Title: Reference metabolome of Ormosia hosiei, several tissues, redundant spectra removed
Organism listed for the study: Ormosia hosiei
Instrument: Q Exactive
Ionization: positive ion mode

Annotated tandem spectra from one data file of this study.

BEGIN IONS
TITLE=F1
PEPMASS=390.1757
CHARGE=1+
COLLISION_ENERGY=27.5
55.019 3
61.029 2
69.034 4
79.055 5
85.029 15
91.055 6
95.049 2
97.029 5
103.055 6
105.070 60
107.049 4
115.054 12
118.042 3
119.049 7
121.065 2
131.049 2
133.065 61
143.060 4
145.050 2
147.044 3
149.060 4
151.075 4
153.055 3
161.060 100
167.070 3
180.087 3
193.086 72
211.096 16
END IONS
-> Putatively Syringin (C17H24O9, [M+NH4]+): COc1cc(C=CCO)cc(OC)c1OC1OC(CO)C(O)C(O)C1O Stereochemistry is not determined.
Peak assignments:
- 211.096: C11H15O4+
- 193.086: C11H13O3+
- 180.087: C6H14NO5+
- 167.070: C9H11O3+
- 161.060: C10H9O2+
- 153.055: C8H9O3+
- 151.075: C9H11O2+
- 149.060: C9H9O2+
- 147.044: C9H7O2+
- 145.050: C6H9O4+
- 133.065: C9H9O+
- 131.049: C9H7O+
- 119.049: C8H7O+
- 115.054: C9H7+
- 107.049: C7H7O+
- 105.070: C8H9+
- 103.055: C8H7+
- 97.029: C5H5O2+
- 91.055: C7H7+
- 85.029: C4H5O2+
- 79.055: C6H7+

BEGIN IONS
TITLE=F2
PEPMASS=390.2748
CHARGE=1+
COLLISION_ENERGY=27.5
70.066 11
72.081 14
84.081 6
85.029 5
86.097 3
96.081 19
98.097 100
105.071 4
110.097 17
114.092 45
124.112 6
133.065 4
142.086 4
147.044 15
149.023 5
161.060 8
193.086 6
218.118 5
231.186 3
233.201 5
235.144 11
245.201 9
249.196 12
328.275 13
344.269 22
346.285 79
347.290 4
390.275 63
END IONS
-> Ion C22H36N3O3+, likely [M+H]+ of C22H35N3O3; structure open.
Peak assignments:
- 390.275: precursor
- 346.285: C21H36N3O+
- 344.269: C21H34N3O+
- 328.275: C21H34N3+
- 249.196: C15H25N2O+
- 245.201: C16H25N2+
- 235.144: C13H19N2O2+
- 233.201: C15H25N2+
- 218.118: C13H16NO2+
- 193.086: C11H13O3+
- 161.060: C10H9O2+
- 149.023: C8H5O3+
- 147.044: C9H7O2+
- 142.086: C7H12NO2+
- 133.065: C9H9O+
- 124.112: C8H14N+
- 114.092: C6H12NO+
- 110.097: C7H12N+
- 98.097: C6H12N+
- 96.081: C6H10N+
- 85.029: C4H5O2+
- 84.081: C5H10N+
- 72.081: C4H10N+
- 70.066: C4H8N+

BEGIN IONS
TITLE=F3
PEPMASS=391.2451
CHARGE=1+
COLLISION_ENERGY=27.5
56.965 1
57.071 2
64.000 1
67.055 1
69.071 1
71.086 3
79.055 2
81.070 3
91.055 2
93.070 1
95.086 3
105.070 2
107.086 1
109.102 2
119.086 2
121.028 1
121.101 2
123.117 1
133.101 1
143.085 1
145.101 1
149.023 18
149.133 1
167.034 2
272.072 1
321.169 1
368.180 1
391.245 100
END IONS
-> Ion C21H36NaO5+, likely [M+Na]+ of C21H36O5; structure open.
Peak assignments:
- 391.245: precursor
- 321.169: C16H26NaO5+
- 167.034: C8H7O4+
- 149.133: C11H17+
- 149.023: C8H5O3+
- 145.101: C11H13+
- 143.085: C11H11+
- 133.101: C10H13+
- 123.117: C9H15+
- 121.101: C9H13+
- 121.028: C7H5O2+
- 119.086: C9H11+
- 109.102: C8H13+
- 107.086: C8H11+
- 105.070: C8H9+
- 95.086: C7H11+
- 93.070: C7H9+
- 91.055: C7H7+
- 81.070: C6H9+
- 79.055: C6H7+
- 71.086: C5H11+
- 69.071: C5H9+
- 67.055: C5H7+
- 57.071: C4H9+

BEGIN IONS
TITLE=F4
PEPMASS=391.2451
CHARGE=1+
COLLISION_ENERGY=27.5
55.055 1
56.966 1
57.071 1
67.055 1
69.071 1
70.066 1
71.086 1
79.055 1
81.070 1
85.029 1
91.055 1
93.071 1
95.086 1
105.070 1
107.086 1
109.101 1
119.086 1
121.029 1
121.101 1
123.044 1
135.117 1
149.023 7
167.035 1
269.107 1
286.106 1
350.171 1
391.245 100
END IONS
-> Ion C21H36NaO5+, likely [M+Na]+ of C21H36O5; structure open.
Peak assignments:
- 391.245: precursor
- 167.035: C8H7O4+
- 149.023: C8H5O3+
- 135.117: C10H15+
- 123.044: C7H7O2+
- 121.101: C9H13+
- 121.029: C7H5O2+
- 119.086: C9H11+
- 109.101: C8H13+
- 107.086: C8H11+
- 105.070: C8H9+
- 95.086: C7H11+
- 93.071: C7H9+
- 91.055: C7H7+
- 85.029: C4H5O2+
- 81.070: C6H9+
- 79.055: C6H7+
- 71.086: C5H11+
- 69.071: C5H9+
- 67.055: C5H7+
- 57.071: C4H9+
- 55.055: C4H7+

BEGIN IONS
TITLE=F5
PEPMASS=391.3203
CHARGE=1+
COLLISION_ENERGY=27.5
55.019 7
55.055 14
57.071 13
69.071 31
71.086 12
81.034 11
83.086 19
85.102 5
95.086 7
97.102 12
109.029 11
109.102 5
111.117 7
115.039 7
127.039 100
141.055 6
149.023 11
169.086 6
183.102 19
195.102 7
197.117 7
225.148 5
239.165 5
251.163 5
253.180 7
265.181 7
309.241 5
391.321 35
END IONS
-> The ion is C25H43O3+.
Peak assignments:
- 391.321: precursor
- 265.181: C16H25O3+
- 253.180: C15H25O3+
- 239.165: C14H23O3+
- 225.148: C13H21O3+
- 197.117: C11H17O3+
- 195.102: C11H15O3+
- 183.102: C10H15O3+
- 169.086: C9H13O3+
- 141.055: C7H9O3+
- 127.039: C6H7O3+
- 115.039: C5H7O3+
- 111.117: C8H15+
- 109.102: C8H13+
- 109.029: C6H5O2+
- 97.102: C7H13+
- 95.086: C7H11+
- 85.102: C6H13+
- 83.086: C6H11+
- 81.034: C5H5O+
- 71.086: C5H11+
- 69.071: C5H9+
- 57.071: C4H9+
- 55.055: C4H7+
- 55.019: C3H3O+

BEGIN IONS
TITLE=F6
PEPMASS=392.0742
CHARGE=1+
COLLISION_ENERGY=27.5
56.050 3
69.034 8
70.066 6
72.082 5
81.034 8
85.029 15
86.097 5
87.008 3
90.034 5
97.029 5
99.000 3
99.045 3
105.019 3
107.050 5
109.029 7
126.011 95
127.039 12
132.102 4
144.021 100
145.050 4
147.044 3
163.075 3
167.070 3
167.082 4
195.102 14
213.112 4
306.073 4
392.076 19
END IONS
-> Ion C15H19ClNO9+, likely [M+H]+ of C15H18ClNO9; structure open.
Chance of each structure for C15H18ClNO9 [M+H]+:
- 22% O=C(O)CC(=O)OCC1OC(OCc2ccc(Cl)nc2)C(O)C(O)C1O (in silico)
- 78% something else
Peak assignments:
- 392.076: precursor
- 306.073: C12H17ClNO6+
- 195.102: C11H15O3+
- 145.050: C6H9O4+
- 144.021: C6H7ClNO+
- 132.102: C6H14NO2+
- 127.039: C6H7O3+
- 126.011: C6H5ClN+
- 109.029: C6H5O2+
- 107.050: C7H7O+
- 97.029: C5H5O2+
- 90.034: C6H4N+
- 86.097: C5H12N+
- 85.029: C4H5O2+
- 81.034: C5H5O+
- 72.082: C4H10N+
- 70.066: C4H8N+
- 69.034: C4H5O+

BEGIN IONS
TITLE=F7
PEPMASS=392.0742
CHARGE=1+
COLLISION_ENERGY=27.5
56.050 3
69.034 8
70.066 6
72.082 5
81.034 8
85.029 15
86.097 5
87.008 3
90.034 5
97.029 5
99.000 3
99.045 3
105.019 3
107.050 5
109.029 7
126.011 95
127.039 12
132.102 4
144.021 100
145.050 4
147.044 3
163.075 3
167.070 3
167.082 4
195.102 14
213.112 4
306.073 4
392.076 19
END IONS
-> Ion C15H19ClNO9+, likely [M+H]+ of C15H18ClNO9; structure open.
Chance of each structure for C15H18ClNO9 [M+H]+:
- 22% O=C(O)CC(=O)OCC1OC(OCc2ccc(Cl)nc2)C(O)C(O)C1O (in silico)
- 78% something else
Peak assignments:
- 392.076: precursor
- 306.073: C12H17ClNO6+
- 195.102: C11H15O3+
- 145.050: C6H9O4+
- 144.021: C6H7ClNO+
- 132.102: C6H14NO2+
- 127.039: C6H7O3+
- 126.011: C6H5ClN+
- 109.029: C6H5O2+
- 107.050: C7H7O+
- 97.029: C5H5O2+
- 90.034: C6H4N+
- 86.097: C5H12N+
- 85.029: C4H5O2+
- 81.034: C5H5O+
- 72.082: C4H10N+
- 70.066: C4H8N+
- 69.034: C4H5O+

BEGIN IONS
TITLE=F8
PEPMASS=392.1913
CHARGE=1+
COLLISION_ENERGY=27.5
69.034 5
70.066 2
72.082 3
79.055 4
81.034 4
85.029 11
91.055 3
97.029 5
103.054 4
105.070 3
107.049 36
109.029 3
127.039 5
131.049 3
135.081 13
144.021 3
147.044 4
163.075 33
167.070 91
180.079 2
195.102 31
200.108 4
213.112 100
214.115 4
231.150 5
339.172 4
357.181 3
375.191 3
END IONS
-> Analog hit: Dihydroconiferin | COc1cc(CCCO)ccc1OC1OC(CO)C(O)C(O)C1O | [M+NH4]+ | delta +30.0106 | +CH2O. That gives C17H26O9 ([M+NH4]+). The link is tentative.
Peak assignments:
- 213.112: C11H17O4+
- 195.102: C11H15O3+
- 167.070: C9H11O3+
- 163.075: C10H11O2+
- 135.081: C9H11O+
- 127.039: C6H7O3+
- 105.070: C8H9+
- 103.054: C8H7+
- 97.029: C5H5O2+
- 85.029: C4H5O2+
- 81.034: C5H5O+

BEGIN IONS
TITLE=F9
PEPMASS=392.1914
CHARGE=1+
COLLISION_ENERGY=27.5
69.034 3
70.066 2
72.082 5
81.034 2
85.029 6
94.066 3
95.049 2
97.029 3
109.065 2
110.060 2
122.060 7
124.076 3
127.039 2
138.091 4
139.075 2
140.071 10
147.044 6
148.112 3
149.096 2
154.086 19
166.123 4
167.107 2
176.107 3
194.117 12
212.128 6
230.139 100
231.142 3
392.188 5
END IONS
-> Ion C17H30NO9+, likely [M+H]+ of C17H29NO9; structure open.
Peak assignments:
- 392.188: precursor
- 230.139: C11H20NO4+
- 212.128: C11H18NO3+
- 194.117: C11H16NO2+
- 154.086: C8H12NO2+
- 147.044: C9H7O2+
- 140.071: C7H10NO2+
- 122.060: C7H8NO+
- 85.029: C4H5O2+
- 72.082: C4H10N+

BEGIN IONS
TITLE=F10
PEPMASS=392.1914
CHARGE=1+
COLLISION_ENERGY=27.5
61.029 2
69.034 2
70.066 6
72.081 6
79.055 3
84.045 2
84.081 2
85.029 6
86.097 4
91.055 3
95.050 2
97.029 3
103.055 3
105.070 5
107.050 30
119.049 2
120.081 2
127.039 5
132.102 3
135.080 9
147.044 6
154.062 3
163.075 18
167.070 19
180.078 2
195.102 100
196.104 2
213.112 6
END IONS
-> Ion C17H30NO9+, likely [M+NH4]+ of C17H26O9; structure open.
Chance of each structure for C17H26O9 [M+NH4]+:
- 47% Dihydrosyringin, COc1cc(CCCO)cc(OC)c1OC1OC(CO)C(O)C(O)C1O
- 53% something else
Peak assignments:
- 213.112: C11H17O4+
- 195.102: C11H15O3+
- 167.070: C9H11O3+
- 163.075: C10H11O2+
- 147.044: C9H7O2+
- 135.080: C9H11O+
- 127.039: C6H7O3+
- 107.050: C7H7O+
- 105.070: C8H9+
- 85.029: C4H5O2+

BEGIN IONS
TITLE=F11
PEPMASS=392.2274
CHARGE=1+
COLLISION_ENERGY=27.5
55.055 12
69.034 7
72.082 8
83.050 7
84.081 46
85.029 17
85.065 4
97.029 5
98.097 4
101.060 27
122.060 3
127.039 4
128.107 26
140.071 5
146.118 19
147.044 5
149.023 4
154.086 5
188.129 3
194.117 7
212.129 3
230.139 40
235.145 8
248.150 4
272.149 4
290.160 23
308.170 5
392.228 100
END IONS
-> Tentative composition C18H34NO8+.
Peak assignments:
- 392.228: precursor
- 308.170: C13H26NO7+
- 290.160: C13H24NO6+
- 272.149: C13H22NO5+
- 248.150: C11H22NO5+
- 230.139: C11H20NO4+
- 212.129: C11H18NO3+
- 194.117: C11H16NO2+
- 188.129: C9H18NO3+
- 154.086: C8H12NO2+
- 149.023: C8H5O3+
- 147.044: C9H7O2+
- 146.118: C7H16NO2+
- 140.071: C7H10NO2+
- 128.107: C7H14NO+
- 127.039: C6H7O3+
- 122.060: C7H8NO+
- 101.060: C5H9O2+
- 98.097: C6H12N+
- 97.029: C5H5O2+
- 85.065: C5H9O+
- 85.029: C4H5O2+
- 84.081: C5H10N+
- 83.050: C5H7O+
- 72.082: C4H10N+
- 69.034: C4H5O+
- 55.055: C4H7+

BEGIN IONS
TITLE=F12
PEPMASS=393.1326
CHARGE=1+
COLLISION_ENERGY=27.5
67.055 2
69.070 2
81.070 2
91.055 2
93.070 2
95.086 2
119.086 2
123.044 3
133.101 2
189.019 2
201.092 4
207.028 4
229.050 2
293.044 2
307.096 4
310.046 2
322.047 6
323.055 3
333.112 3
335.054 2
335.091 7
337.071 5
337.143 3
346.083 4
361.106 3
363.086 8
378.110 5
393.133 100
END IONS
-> The ion is C23H21O6+.
Peak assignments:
- 393.133: precursor
- 378.110: C22H18O6+•
- 363.086: C21H15O6+
- 361.106: C22H17O5+
- 346.083: C21H14O5+•
- 337.143: C21H21O4+
- 337.071: C19H13O6+
- 335.091: C20H15O5+
- 335.054: C19H11O6+
- 333.112: C21H17O4+
- 323.055: C18H11O6+
- 322.047: C18H10O6+•
- 307.096: C19H15O4+
- 293.044: C17H9O5+
- 229.050: C13H9O4+
- 207.028: C10H7O5+
- 201.092: C13H13O2+
- 133.101: C10H13+
- 123.044: C7H7O2+
- 119.086: C9H11+
- 95.086: C7H11+
- 93.070: C7H9+
- 91.055: C7H7+
- 81.070: C6H9+
- 69.070: C5H9+
- 67.055: C5H7+

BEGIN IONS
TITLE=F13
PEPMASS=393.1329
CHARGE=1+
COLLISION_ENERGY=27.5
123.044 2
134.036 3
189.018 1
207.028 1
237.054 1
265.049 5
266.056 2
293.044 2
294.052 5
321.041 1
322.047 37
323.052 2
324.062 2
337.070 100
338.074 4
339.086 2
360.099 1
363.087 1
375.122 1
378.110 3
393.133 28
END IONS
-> Tentative composition C23H21O6+.
Peak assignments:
- 393.133: precursor
- 337.070: C19H13O6+
- 322.047: C18H10O6+•
- 265.049: C16H9O4+

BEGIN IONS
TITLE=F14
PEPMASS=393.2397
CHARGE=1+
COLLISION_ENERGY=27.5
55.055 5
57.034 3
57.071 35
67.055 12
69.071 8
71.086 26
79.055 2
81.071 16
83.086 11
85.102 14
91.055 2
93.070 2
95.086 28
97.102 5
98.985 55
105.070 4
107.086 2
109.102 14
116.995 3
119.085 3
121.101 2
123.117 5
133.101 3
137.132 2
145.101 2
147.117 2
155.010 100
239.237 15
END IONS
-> The ion is C19H38O6P+.
Chance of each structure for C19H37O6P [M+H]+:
- 30% CPA(16:0/0:0), CCCCCCCCCCCCCCCC(=O)OCC1COP(=O)(O)O1
- 70% something else
Peak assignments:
- 239.237: C16H31O+
- 155.010: C3H8O5P+
- 123.117: C9H15+
- 109.102: C8H13+
- 105.070: C8H9+
- 98.985: H4O4P+
- 97.102: C7H13+
- 95.086: C7H11+
- 85.102: C6H13+
- 83.086: C6H11+
- 81.071: C6H9+
- 71.086: C5H11+
- 69.071: C5H9+
- 67.055: C5H7+
- 57.071: C4H9+
- 55.055: C4H7+

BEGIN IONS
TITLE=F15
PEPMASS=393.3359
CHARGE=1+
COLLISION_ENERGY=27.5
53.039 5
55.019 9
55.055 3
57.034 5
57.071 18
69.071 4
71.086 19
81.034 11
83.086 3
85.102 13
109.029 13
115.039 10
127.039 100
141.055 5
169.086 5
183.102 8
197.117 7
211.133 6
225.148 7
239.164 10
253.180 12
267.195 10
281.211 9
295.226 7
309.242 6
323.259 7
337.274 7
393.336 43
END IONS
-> The ion is C25H45O3+.
Peak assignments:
- 393.336: precursor
- 337.274: C21H37O3+
- 323.259: C20H35O3+
- 309.242: C19H33O3+
- 295.226: C18H31O3+
- 281.211: C17H29O3+
- 267.195: C16H27O3+
- 253.180: C15H25O3+
- 239.164: C14H23O3+
- 225.148: C13H21O3+
- 211.133: C12H19O3+
- 197.117: C11H17O3+
- 183.102: C10H15O3+
- 169.086: C9H13O3+
- 141.055: C7H9O3+
- 127.039: C6H7O3+
- 115.039: C5H7O3+
- 109.029: C6H5O2+
- 85.102: C6H13+
- 81.034: C5H5O+
- 71.086: C5H11+
- 57.071: C4H9+
- 57.034: C3H5O+
- 55.019: C3H3O+
- 53.039: C4H5+

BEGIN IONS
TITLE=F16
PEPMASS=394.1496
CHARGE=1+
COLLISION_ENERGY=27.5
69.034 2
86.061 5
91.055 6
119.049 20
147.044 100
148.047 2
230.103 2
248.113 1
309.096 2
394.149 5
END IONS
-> Tentative composition C19H24NO8+.
Peak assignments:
- 394.149: precursor
- 147.044: C9H7O2+
- 119.049: C8H7O+
- 91.055: C7H7+
- 86.061: C4H8NO+

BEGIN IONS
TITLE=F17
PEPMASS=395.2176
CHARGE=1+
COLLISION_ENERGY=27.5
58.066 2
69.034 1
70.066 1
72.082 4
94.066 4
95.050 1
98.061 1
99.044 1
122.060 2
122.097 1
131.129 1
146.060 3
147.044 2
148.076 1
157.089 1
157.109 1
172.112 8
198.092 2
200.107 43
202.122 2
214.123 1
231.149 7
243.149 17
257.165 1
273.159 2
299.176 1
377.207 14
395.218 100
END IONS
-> C20H31N2O6+ fits the precursor and fragments; [M+H]+ of C20H30N2O6. Structure not assigned.
Peak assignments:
- 395.218: precursor
- 377.207: C20H29N2O5+
- 273.159: C16H21N2O2+
- 243.149: C15H19N2O+
- 231.149: C14H19N2O+
- 202.122: C13H16NO+
- 200.107: C13H14NO+
- 198.092: C13H12NO+
- 172.112: C12H14N+
- 147.044: C9H7O2+
- 146.060: C9H8NO+
- 94.066: C6H8N+
- 72.082: C4H10N+

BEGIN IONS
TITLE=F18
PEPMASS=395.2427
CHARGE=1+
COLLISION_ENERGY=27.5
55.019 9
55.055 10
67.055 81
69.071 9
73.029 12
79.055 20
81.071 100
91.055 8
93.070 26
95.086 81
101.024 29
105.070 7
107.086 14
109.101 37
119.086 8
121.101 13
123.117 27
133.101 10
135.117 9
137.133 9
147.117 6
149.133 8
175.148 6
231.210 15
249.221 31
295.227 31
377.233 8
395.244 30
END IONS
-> The ion is C22H35O6+.
Peak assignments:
- 395.244: precursor
- 377.233: C22H33O5+
- 295.227: C18H31O3+
- 249.221: C17H29O+
- 231.210: C17H27+
- 175.148: C13H19+
- 149.133: C11H17+
- 147.117: C11H15+
- 137.133: C10H17+
- 135.117: C10H15+
- 133.101: C10H13+
- 123.117: C9H15+
- 121.101: C9H13+
- 119.086: C9H11+
- 109.101: C8H13+
- 107.086: C8H11+
- 105.070: C8H9+
- 101.024: C4H5O3+
- 95.086: C7H11+
- 93.070: C7H9+
- 91.055: C7H7+
- 81.071: C6H9+
- 79.055: C6H7+
- 73.029: C3H5O2+
- 69.071: C5H9+
- 67.055: C5H7+
- 55.055: C4H7+
- 55.019: C3H3O+

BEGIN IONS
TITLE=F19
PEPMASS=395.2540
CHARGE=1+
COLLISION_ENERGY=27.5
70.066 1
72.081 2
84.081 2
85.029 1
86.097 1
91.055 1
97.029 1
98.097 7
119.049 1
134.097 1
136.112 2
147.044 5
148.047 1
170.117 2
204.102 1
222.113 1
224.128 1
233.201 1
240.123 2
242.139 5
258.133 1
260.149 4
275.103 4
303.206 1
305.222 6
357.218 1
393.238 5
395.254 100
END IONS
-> Ion C21H35N2O5+, likely [M+H]+ of C21H34N2O5; structure open.
Chance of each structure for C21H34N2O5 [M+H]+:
- 13% O=C(CN1CCCC2=CC3CC(CN4CCCCC34)C21)C(O)C(O)C(O)CO (in silico)
- 4% OCC1OC(O)(CN2CCCC3=CC4CC(CN5CCCCC45)C32)C(O)C1O (in silico)
- 83% something else
Peak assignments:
- 395.254: precursor
- 305.222: C18H29N2O2+
- 260.149: C12H22NO5+
- 258.133: C12H20NO5+
- 242.139: C12H20NO4+
- 240.123: C12H18NO4+
- 233.201: C15H25N2+
- 224.128: C12H18NO3+
- 222.113: C12H16NO3+
- 204.102: C12H14NO2+
- 170.117: C9H16NO2+
- 147.044: C9H7O2+
- 136.112: C9H14N+
- 134.097: C9H12N+
- 119.049: C8H7O+
- 98.097: C6H12N+
- 97.029: C5H5O2+
- 91.055: C7H7+
- 86.097: C5H12N+
- 85.029: C4H5O2+
- 84.081: C5H10N+
- 72.081: C4H10N+
- 70.066: C4H8N+

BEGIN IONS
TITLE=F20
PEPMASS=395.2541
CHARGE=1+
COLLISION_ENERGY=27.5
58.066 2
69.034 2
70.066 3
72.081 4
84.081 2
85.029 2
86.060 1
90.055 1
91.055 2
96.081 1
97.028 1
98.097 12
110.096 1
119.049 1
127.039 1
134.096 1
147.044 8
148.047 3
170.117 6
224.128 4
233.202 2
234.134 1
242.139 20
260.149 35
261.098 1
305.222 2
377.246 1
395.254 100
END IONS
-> Tentative composition C21H35N2O5+.
Peak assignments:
- 395.254: precursor
- 305.222: C18H29N2O2+
- 260.149: C12H22NO5+
- 242.139: C12H20NO4+
- 233.202: C15H25N2+
- 224.128: C12H18NO3+
- 170.117: C9H16NO2+
- 147.044: C9H7O2+
- 127.039: C6H7O3+
- 98.097: C6H12N+
- 91.055: C7H7+
- 85.029: C4H5O2+
- 84.081: C5H10N+
- 72.081: C4H10N+
- 70.066: C4H8N+
- 69.034: C4H5O+
- 58.066: C3H8N+

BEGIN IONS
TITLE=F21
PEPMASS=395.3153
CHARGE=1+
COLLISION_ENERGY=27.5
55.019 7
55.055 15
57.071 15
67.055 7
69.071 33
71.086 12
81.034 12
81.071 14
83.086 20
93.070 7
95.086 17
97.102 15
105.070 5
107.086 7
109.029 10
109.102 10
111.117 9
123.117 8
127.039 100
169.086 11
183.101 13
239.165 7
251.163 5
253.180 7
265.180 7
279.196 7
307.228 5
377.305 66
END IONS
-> Ion C24H43O4+, likely [M+H]+ of C24H42O4; structure open.
Chance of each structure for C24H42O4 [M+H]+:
- 12% CCCCCCCCCCCCCCCCCC(O)Cc1cc(O)cc(=O)o1 (in silico)
- 4% CCCCCCCCC=CCCCCCC(O)CC1CC2CC(CC(=O)O2)O1
- 4% CCCCCCC(O)CCCCCCCCC=CC1CC2CC(CC(=O)O2)O1
- 80% something else
Peak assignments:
- 377.305: C24H41O3+
- 307.228: C19H31O3+
- 279.196: C17H27O3+
- 265.180: C16H25O3+
- 253.180: C15H25O3+
- 251.163: C15H23O3+
- 239.165: C14H23O3+
- 183.101: C10H15O3+
- 169.086: C9H13O3+
- 127.039: C6H7O3+
- 123.117: C9H15+
- 111.117: C8H15+
- 109.102: C8H13+
- 109.029: C6H5O2+
- 107.086: C8H11+
- 105.070: C8H9+
- 97.102: C7H13+
- 95.086: C7H11+
- 93.070: C7H9+
- 83.086: C6H11+
- 81.071: C6H9+
- 81.034: C5H5O+
- 71.086: C5H11+
- 69.071: C5H9+
- 67.055: C5H7+
- 57.071: C4H9+
- 55.055: C4H7+
- 55.019: C3H3O+

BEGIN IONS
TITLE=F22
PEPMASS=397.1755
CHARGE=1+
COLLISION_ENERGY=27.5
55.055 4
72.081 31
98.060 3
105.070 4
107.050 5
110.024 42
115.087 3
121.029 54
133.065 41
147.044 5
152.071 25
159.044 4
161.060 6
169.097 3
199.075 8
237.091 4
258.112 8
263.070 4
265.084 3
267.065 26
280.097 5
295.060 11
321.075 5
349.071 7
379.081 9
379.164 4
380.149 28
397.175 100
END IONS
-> Ion C22H25N2O5+, likely [M+H]+ of C22H24N2O5; structure open.
Chance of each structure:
- 14% CC(OC(=O)CN1C(=O)C2C3C=CC(C4CC34)C2C1=O)C(=O)c1ccccc1 as [M+NH4]+
- 3% O=C(C=Cc1ccco1)N1CCC(N2CC(COc3ccccc3)OC2=O)CC1 as [M+H]+
- 83% something else
Peak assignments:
- 397.175: precursor
- 380.149: C22H22NO5+
- 295.060: C17H11O5+
- 280.097: C17H14NO3+
- 267.065: C16H11O4+
- 263.070: C17H11O3+
- 258.112: C15H16NO3+
- 237.091: C16H13O2+
- 199.075: C13H11O2+
- 169.097: C8H13N2O2+
- 161.060: C10H9O2+
- 159.044: C10H7O2+
- 152.071: C8H10NO2+
- 147.044: C9H7O2+
- 133.065: C9H9O+
- 121.029: C7H5O2+
- 115.087: C5H11N2O+
- 110.024: C5H4NO2+
- 107.050: C7H7O+
- 105.070: C8H9+
- 98.060: C5H8NO+
- 72.081: C4H10N+
- 55.055: C4H7+
